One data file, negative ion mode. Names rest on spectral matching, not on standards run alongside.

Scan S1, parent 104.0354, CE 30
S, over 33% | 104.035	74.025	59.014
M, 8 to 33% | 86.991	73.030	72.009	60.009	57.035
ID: Ion C3H6NO3-, likely [M-H]- of C3H7NO3; structure open. Retention 8.4 min.
Peak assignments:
59.014: C2H3O2- (loss of CH3NO)
60.009: CH2NO2- (loss of C2H4O)
72.009: C2H2NO2- (loss of CH4O)
74.025: C2H4NO2- (loss of CH2O)
104.035: precursor
Candidates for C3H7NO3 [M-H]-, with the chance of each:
2-nitro-1-propanol, CC(CO)[N+](=O)[O-] (0.15)
SERINE, NC(CO)C(=O)O (0.10)
3-Nitropropanol, O=[N+]([O-])CCCO (0.03)
N,N-bis(hydroxymethyl)formamide, O=CN(CO)CO (0.03)
other (0.69)

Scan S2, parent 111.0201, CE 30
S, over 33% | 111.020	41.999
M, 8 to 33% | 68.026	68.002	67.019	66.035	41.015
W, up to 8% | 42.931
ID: Ion C4H3N2O2-, likely [M-H]- of C4H4N2O2; structure open. Retention 8.2 min.
Peak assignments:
41.999: CNO- (loss of C3H3NO)
68.002: C2N2O-•
111.020: precursor
Candidates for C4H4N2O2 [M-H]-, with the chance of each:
Uracil, O=c1cc[nH]c(=O)[nH]1 (0.23)
5-methylimidazole-2,4-dione, CC1=NC(=O)NC1=O (0.08)
other (0.69)

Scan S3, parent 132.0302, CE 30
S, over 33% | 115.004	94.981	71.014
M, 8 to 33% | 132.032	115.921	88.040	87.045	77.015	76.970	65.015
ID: Composition C4H6NO4-; not identified further. Retention 8.4 min.
Peak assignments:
71.014: C3H3O2- (loss of CH3NO2)
88.040: C3H6NO2- (loss of CO2)
115.004: C4H3O4- (loss of NH3)
132.032: precursor

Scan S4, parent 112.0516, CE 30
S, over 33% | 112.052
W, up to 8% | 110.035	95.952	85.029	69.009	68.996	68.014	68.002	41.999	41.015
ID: Ion C4H6N3O-, likely [M-H]- of C4H7N3O; structure open. Retention 8.1 min.
Peak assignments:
41.999: CNO- (loss of C3H6N2)
68.002: C2N2O-•
68.014: C3H2NO- (loss of CH4N2)
69.009: C2HN2O- (loss of C2H5N)
112.052: precursor
Candidates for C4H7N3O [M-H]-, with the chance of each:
Creatinine, CN1CC(=O)NC1=N (0.11)
other (0.89)

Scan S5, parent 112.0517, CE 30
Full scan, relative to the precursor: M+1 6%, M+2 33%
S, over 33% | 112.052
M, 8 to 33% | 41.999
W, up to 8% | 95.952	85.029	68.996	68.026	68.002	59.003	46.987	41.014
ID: Ion C4H6N3O-, likely [M-H]- of C4H7N3O; structure open. Retention 8.3 min.
Peak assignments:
41.999: CNO- (loss of C3H6N2)
68.002: C2N2O-•
112.052: precursor
Candidates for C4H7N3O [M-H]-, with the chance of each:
Creatinine, CN1CC(=O)NC1=N (0.11)
other (0.89)

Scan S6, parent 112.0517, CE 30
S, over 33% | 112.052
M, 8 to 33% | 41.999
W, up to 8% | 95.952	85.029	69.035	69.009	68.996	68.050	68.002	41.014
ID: Ion C4H6N3O-, likely [M-H]- of C4H7N3O; structure open. Retention 8.4 min.
Peak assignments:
41.999: CNO- (loss of C3H6N2)
68.002: C2N2O-•
69.009: C2HN2O- (loss of C2H5N)
112.052: precursor
Candidates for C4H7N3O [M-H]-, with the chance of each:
Creatinine, CN1CC(=O)NC1=N (0.11)
other (0.89)

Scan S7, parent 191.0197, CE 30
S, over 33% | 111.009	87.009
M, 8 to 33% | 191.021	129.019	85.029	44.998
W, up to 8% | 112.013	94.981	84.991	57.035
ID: Neutral formula C6H8O7 ([M-H]-); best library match Citric acid, SMILES O=C(O)CC(O)(CC(=O)O)C(=O)O. A positional isomer or stereoisomer could give the same spectrum. Belongs to Organic acids and derivatives / Carboxylic acids and derivatives. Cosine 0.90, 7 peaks. Retention 8.0 min.
Peak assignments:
57.035: C3H5O- (loss of C3H2O6)
85.029: C4H5O2- (loss of C2H2O5)
87.009: C3H3O3- (loss of C3H4O4)
111.009: C5H3O3- (loss of CH4O4)
129.019: C5H5O4- (loss of CH2O3)
191.021: precursor

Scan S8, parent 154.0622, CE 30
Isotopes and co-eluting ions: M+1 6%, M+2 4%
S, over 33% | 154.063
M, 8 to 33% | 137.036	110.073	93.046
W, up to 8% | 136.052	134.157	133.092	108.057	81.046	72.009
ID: [M-H]- of histidine (C6H9N3O2); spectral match. C(=O)(O)C(N)Cc1cnc[nH]1. Class: Carboxylic acids and derivatives. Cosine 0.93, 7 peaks. Retention 8.3 min.
Peak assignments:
72.009: C2H2NO2- (loss of C4H6N2)
81.046: C4H5N2- (piece *Cc1cnc[nH]1)
93.046: C5H5N2- (loss of CH3NO2)
108.057: C5H6N3- (loss of CH2O2)
110.073: C5H8N3- (loss of CO2)
136.052: C6H6N3O- (loss of H2O)
137.036: C6H5N2O2- (loss of NH3)
154.063: precursor

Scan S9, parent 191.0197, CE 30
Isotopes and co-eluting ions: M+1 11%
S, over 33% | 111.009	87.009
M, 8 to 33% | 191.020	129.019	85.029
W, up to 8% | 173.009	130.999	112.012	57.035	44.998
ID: Neutral formula C6H8O7 ([M-H]-); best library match Citric acid, SMILES O=C(O)CC(O)(CC(=O)O)C(=O)O. Class: Organic acids and derivatives > Carboxylic acids and derivatives. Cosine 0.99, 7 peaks. Retention 8.2 min.
Peak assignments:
57.035: C3H5O- (loss of C3H2O6)
85.029: C4H5O2- (loss of C2H2O5)
87.009: C3H3O3- (loss of C3H4O4)
111.009: C5H3O3- (loss of CH4O4)
129.019: C5H5O4- (loss of CH2O3)
130.999: C4H3O5- (piece *C(O)(CC(=O)O)C(=O)O)
173.009: C6H5O6- (loss of H2O)
191.020: precursor

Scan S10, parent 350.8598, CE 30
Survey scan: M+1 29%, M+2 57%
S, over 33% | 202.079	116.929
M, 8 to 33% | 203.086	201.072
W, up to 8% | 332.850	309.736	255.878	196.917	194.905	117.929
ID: Unknown. Retention 8.4 min.

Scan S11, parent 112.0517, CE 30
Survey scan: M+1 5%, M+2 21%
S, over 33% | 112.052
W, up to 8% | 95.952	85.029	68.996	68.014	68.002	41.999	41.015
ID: Ion C4H6N3O-, likely [M-H]- of C4H7N3O; structure open. Retention 8.0 min.
Peak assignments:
41.999: CNO- (loss of C3H6N2)
68.002: C2N2O-•
68.014: C3H2NO- (loss of CH4N2)
112.052: precursor
Candidates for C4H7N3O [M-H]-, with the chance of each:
Creatinine, CN1CC(=O)NC1=N (0.11)
other (0.89)

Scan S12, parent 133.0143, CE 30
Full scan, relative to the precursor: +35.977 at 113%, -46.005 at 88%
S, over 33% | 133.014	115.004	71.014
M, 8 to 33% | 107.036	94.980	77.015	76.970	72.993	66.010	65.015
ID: Composition C4H5O5-; not identified further. Class: Hydroxy acids and derivatives. Retention 8.0 min.
Peak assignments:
71.014: C3H3O2- (loss of CH2O3)
72.993: C2HO3- (loss of C2H4O2)
115.004: C4H3O4- (loss of H2O)
133.014: precursor

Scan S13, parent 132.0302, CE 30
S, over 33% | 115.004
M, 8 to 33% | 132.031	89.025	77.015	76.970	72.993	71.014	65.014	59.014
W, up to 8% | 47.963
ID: Composition C4H6NO4-; not identified further. Retention 8.2 min.
Peak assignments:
59.014: C2H3O2- (loss of C2H3NO2)
71.014: C3H3O2- (loss of CH3NO2)
72.993: C2HO3- (loss of C2H5NO)
89.025: C3H5O3- (loss of HNCO)
115.004: C4H3O4- (loss of NH3)
132.031: precursor

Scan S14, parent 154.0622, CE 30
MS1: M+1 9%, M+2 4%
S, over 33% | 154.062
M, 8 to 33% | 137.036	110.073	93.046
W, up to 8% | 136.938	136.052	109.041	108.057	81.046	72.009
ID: C6H9N3O2, seen as [M-H]-. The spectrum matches histidine, NC(Cc1cnc[nH]1)C(=O)O (MSI level 2). Isomers are not excluded. Class: Organic acids and derivatives > Carboxylic acids and derivatives. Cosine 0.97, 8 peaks. Retention 8.2 min.
Peak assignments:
72.009: C2H2NO2- (loss of C4H6N2)
81.046: C4H5N2- (piece *Cc1cnc[nH]1)
93.046: C5H5N2- (loss of CH3NO2)
108.057: C5H6N3- (loss of CH2O2)
109.041: C5H5N2O- (loss of CH3NO)
110.073: C5H8N3- (loss of CO2)
136.052: C6H6N3O- (loss of H2O)
137.036: C6H5N2O2- (loss of NH3)
154.062: precursor

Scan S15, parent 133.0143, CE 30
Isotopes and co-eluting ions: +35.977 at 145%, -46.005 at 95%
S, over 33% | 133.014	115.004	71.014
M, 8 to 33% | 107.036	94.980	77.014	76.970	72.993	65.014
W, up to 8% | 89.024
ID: Composition C4H5O5-; not identified further. Class: Hydroxy acids and derivatives. Retention 8.1 min.
Peak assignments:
71.014: C3H3O2- (loss of CH2O3)
72.993: C2HO3- (loss of C2H4O2)
89.024: C3H5O3- (loss of CO2)
115.004: C4H3O4- (loss of H2O)
133.014: precursor

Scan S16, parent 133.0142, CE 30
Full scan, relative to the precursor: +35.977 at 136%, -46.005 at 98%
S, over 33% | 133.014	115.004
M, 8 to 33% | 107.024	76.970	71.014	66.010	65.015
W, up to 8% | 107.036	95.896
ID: Composition C4H5O5-; not identified further. Retention 8.3 min.
Peak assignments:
71.014: C3H3O2- (loss of CH2O3)
115.004: C4H3O4- (loss of H2O)
133.014: precursor

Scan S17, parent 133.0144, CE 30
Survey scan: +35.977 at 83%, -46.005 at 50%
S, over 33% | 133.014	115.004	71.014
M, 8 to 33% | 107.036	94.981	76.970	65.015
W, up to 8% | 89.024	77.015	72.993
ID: Composition C4H5O5-; not identified further. Class: Hydroxy acids and derivatives. Retention 8.2 min.
Peak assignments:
71.014: C3H3O2- (loss of CH2O3)
72.993: C2HO3- (loss of C2H4O2)
89.024: C3H5O3- (loss of CO2)
115.004: C4H3O4- (loss of H2O)
133.014: precursor

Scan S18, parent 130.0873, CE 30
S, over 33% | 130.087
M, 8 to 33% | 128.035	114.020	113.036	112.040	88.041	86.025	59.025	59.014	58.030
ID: Composition C6H12NO2-; not identified further. Retention 8.4 min.
Peak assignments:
58.030: C2H4NO- (loss of C4H8O)
59.014: C2H3O2- (loss of C4H9N)
86.025: C3H4NO2- (loss of C3H8)
88.041: C3H6NO2- (loss of C3H6)
130.087: precursor

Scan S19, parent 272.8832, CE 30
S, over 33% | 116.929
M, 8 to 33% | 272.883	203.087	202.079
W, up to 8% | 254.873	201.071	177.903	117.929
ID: Not annotated. Retention 8.4 min.

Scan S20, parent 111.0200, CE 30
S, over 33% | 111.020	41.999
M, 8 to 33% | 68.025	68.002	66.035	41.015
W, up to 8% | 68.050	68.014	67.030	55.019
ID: Ion C4H3N2O2-, likely [M-H]- of C4H4N2O2; structure open. Retention 8.4 min.
Peak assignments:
41.999: CNO- (loss of C3H3NO)
55.019: C3H3O- (loss of CN2O)
67.030: C3H3N2- (loss of CO2)
68.002: C2N2O-•
68.014: C3H2NO- (loss of HNCO)
111.020: precursor
Candidates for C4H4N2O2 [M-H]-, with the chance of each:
Uracil, O=c1cc[nH]c(=O)[nH]1 (0.23)
5-methylimidazole-2,4-dione, CC1=NC(=O)NC1=O (0.08)
other (0.69)

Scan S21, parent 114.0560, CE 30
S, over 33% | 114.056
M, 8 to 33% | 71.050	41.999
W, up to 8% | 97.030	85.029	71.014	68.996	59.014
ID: Composition C5H8NO2-; not identified further. Retention 8.1 min.
Peak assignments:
41.999: CNO- (loss of C4H8O)
59.014: C2H3O2- (loss of C3H5N)
71.014: C3H3O2- (loss of C2H5N)
71.050: C4H7O- (loss of HNCO)
85.029: C4H5O2- (loss of CH3N)
97.030: C5H5O2- (loss of NH3)
114.056: precursor

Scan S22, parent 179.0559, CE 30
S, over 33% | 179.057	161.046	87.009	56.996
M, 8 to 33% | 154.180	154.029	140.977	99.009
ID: Composition C6H11O6-; not identified further. Retention 8.4 min.
Peak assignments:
87.009: C3H3O3- (loss of C3H8O3)
99.009: C4H3O3- (loss of C2H8O3)
161.046: C6H9O5- (loss of H2O)
179.057: precursor

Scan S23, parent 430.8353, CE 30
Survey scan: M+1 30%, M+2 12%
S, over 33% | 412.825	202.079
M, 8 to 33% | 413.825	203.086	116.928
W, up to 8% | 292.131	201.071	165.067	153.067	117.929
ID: Unassigned. Retention 8.4 min.

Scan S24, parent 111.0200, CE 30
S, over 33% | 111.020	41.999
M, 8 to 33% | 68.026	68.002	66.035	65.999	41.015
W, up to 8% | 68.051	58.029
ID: Ion C4H3N2O2-, likely [M-H]- of C4H4N2O2; structure open. Retention 8.0 min.
Peak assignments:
41.999: CNO- (loss of C3H3NO)
65.999: C3NO- (loss of CH3NO)
68.002: C2N2O-•
111.020: precursor
Candidates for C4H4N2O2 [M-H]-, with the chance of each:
Uracil, O=c1cc[nH]c(=O)[nH]1 (0.23)
5-methylimidazole-2,4-dione, CC1=NC(=O)NC1=O (0.08)
other (0.69)

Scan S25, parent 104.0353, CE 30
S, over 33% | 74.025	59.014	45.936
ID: Ion C3H6NO3-, likely [M-H]- of C3H7NO3; structure open. Retention 8.3 min.
Peak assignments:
59.014: C2H3O2- (loss of CH3NO)
74.025: C2H4NO2- (loss of CH2O)
Candidates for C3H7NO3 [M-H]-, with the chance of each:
N,2-dihydroxy-N-methylacetamide, CN(O)C(=O)CO (in silico) (0.11)
SERINE, NC(CO)C(=O)O (0.06)
other (0.83)

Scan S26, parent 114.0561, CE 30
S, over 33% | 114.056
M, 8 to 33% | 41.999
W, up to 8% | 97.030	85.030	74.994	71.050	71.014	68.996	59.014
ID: Composition C5H8NO2-; not identified further. Retention 8.2 min.
Peak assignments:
41.999: CNO- (loss of C4H8O)
59.014: C2H3O2- (loss of C3H5N)
71.014: C3H3O2- (loss of C2H5N)
71.050: C4H7O- (loss of HNCO)
85.030: C4H5O2- (loss of CH3N)
97.030: C5H5O2- (loss of NH3)
114.056: precursor

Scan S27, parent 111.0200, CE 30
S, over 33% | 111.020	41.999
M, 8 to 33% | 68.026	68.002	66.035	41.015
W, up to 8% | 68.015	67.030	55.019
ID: Ion C4H3N2O2-, likely [M-H]- of C4H4N2O2; structure open. Retention 8.1 min.
Peak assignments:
41.999: CNO- (loss of C3H3NO)
55.019: C3H3O- (loss of CN2O)
67.030: C3H3N2- (loss of CO2)
68.002: C2N2O-•
68.015: C3H2NO- (loss of HNCO)
111.020: precursor
Candidates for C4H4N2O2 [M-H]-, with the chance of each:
Uracil, O=c1cc[nH]c(=O)[nH]1 (0.23)
5-methylimidazole-2,4-dione, CC1=NC(=O)NC1=O (0.08)
other (0.69)

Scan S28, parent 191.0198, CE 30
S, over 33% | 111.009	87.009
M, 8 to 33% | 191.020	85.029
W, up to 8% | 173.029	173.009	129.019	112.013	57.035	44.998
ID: [M-H]-, C6H8O7, C(C(=O)O)C(O)(CC(=O)O)C(=O)O, Citric acid [level 2]. (Organic acids and derivatives > Carboxylic acids and derivatives). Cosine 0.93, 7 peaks. Retention 8.1 min.
Peak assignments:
57.035: C3H5O- (loss of C3H2O6)
85.029: C4H5O2- (loss of C2H2O5)
87.009: C3H3O3- (loss of C3H4O4)
111.009: C5H3O3- (loss of CH4O4)
129.019: C5H5O4- (loss of CH2O3)
173.009: C6H5O6- (loss of H2O)
191.020: precursor

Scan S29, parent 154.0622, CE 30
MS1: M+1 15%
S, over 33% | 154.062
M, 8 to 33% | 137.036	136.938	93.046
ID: Composition C6H8N3O2-; not identified further. Class: Carboxylic acids and derivatives. Retention 8.4 min.
Peak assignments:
93.046: C5H5N2- (loss of CH3NO2)
137.036: C6H5N2O2- (loss of NH3)
154.062: precursor

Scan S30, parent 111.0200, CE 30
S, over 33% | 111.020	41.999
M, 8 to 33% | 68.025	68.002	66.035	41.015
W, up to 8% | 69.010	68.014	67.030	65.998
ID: Ion C4H3N2O2-, likely [M-H]- of C4H4N2O2; structure open. Retention 8.3 min.
Peak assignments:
41.999: CNO- (loss of C3H3NO)
65.998: C3NO- (loss of CH3NO)
67.030: C3H3N2- (loss of CO2)
68.002: C2N2O-•
68.014: C3H2NO- (loss of HNCO)
69.010: C2HN2O- (loss of C2H2O)
111.020: precursor
Candidates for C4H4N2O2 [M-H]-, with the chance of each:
Uracil, O=c1cc[nH]c(=O)[nH]1 (0.23)
5-methylimidazole-2,4-dione, CC1=NC(=O)NC1=O (0.08)
other (0.69)

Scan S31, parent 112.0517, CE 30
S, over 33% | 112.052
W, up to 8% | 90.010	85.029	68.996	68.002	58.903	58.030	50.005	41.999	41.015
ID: Ion C4H6N3O-, likely [M-H]- of C4H7N3O; structure open. Retention 8.2 min.
Peak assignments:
41.999: CNO- (loss of C3H6N2)
58.030: C2H4NO- (loss of C2H2N2)
68.002: C2N2O-•
112.052: precursor
Candidates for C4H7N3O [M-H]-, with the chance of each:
Creatinine, CN1CC(=O)NC1=N (0.11)
other (0.89)

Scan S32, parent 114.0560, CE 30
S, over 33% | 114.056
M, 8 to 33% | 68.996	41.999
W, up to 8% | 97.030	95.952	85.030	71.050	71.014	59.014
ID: Composition C5H8NO2-; not identified further. Retention 8.4 min.
Peak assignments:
41.999: CNO- (loss of C4H8O)
59.014: C2H3O2- (loss of C3H5N)
71.014: C3H3O2- (loss of C2H5N)
71.050: C4H7O- (loss of HNCO)
85.030: C4H5O2- (loss of CH3N)
97.030: C5H5O2- (loss of NH3)
114.056: precursor

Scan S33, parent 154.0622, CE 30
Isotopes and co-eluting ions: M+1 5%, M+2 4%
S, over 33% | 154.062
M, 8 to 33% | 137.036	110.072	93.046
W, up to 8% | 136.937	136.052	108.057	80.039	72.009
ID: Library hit: histidine; C6H9N3O2; [M-H]-; NC(Cc1cnc[nH]1)C(=O)O. Stereochemistry is not determined. Compound class: Organic acids and derivatives / Carboxylic acids and derivatives. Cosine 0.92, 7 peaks. Retention 8.1 min.
Peak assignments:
72.009: C2H2NO2- (loss of C4H6N2)
80.039: C4H4N2-•
93.046: C5H5N2- (loss of CH3NO2)
108.057: C5H6N3- (loss of CH2O2)
110.072: C5H8N3- (loss of CO2)
136.052: C6H6N3O- (loss of H2O)
137.036: C6H5N2O2- (loss of NH3)
154.062: precursor

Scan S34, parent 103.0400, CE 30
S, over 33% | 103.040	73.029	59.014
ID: Composition C4H7O3-; not identified further. Retention 8.3 min.
Peak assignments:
59.014: C2H3O2- (loss of C2H4O)
73.029: C3H5O2- (loss of CH2O)
103.040: precursor

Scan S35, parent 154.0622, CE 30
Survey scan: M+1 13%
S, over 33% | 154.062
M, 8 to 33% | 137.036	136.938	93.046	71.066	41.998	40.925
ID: Composition C6H8N3O2-; not identified further. Class: Carboxylic acids and derivatives. Retention 8.4 min.
Peak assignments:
41.998: CNO- (loss of C5H8N2O)
93.046: C5H5N2- (loss of CH3NO2)
137.036: C6H5N2O2- (loss of NH3)
154.062: precursor

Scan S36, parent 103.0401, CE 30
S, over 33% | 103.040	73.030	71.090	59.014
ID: Composition C4H7O3-; not identified further. Retention 8.0 min.
Peak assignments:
59.014: C2H3O2- (loss of C2H4O)
73.030: C3H5O2- (loss of CH2O)
103.040: precursor

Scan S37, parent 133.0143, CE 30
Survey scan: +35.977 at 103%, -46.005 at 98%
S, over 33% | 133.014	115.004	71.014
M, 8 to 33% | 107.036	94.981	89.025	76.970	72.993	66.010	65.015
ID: Composition C4H5O5-; not identified further. Class: Hydroxy acids and derivatives. Retention 8.4 min.
Peak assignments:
71.014: C3H3O2- (loss of CH2O3)
72.993: C2HO3- (loss of C2H4O2)
89.025: C3H5O3- (loss of CO2)
115.004: C4H3O4- (loss of H2O)
133.014: precursor

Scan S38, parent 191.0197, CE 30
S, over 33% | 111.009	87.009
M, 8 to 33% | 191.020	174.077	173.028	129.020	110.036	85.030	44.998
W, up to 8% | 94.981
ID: Ion C6H7O7-, likely [M-H]- of C6H8O7; structure open. Class: Carboxylic acids and derivatives. Retention 8.3 min.
Peak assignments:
44.998: CHO2- (loss of C5H6O5)
85.030: C4H5O2- (loss of C2H2O5)
87.009: C3H3O3- (loss of C3H4O4)
111.009: C5H3O3- (loss of CH4O4)
129.020: C5H5O4- (loss of CH2O3)
191.020: precursor
Candidates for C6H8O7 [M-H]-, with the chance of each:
Citric acid, O=C(O)CC(O)(CC(=O)O)C(=O)O (0.10)
other (0.90)

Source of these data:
MS platform: Thermo Orbitrap Exploris 120
Study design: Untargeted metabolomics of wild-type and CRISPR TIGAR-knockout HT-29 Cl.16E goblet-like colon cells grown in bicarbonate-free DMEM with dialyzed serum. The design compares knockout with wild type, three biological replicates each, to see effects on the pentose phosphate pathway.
Run type: pooled QC
Sample metadata: material: Tumor cells; chromatography: HILIC; ACQUITY UPLC BEH Amide (150 x 2.1 mm, 1.7 μm)
Dataset: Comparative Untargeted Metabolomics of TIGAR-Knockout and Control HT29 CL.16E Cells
